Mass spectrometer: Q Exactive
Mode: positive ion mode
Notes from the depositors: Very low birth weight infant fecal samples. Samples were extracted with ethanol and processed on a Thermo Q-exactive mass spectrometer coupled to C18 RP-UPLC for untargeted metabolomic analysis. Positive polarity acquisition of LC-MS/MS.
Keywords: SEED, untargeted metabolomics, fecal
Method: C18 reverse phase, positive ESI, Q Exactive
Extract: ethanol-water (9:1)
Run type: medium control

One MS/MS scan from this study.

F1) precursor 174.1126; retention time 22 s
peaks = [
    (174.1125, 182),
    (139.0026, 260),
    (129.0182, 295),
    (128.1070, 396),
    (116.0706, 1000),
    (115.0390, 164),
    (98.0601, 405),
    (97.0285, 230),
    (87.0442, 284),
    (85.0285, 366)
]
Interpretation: Ion C8H16NO3+, likely [M+H]+ of C8H15NO3; structure open.
Structure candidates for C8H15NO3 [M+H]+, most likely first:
- 0.10 CC(=O)CC(C)NC(C)C(=O)O
- 0.05 CC(=O)CCNCCCC(=O)O (in silico)
- 0.85 none of these
Peaks:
- 85.0285 C4H5O2+
- 87.0442 C4H7O2+
- 97.0285 C5H5O2+
- 98.0601 C5H8NO+
- 115.0390 C5H7O3+
- 116.0706 C5H10NO2+
- 128.1070 C7H14NO+
- 174.1125 C8H16NO3+ (precursor)
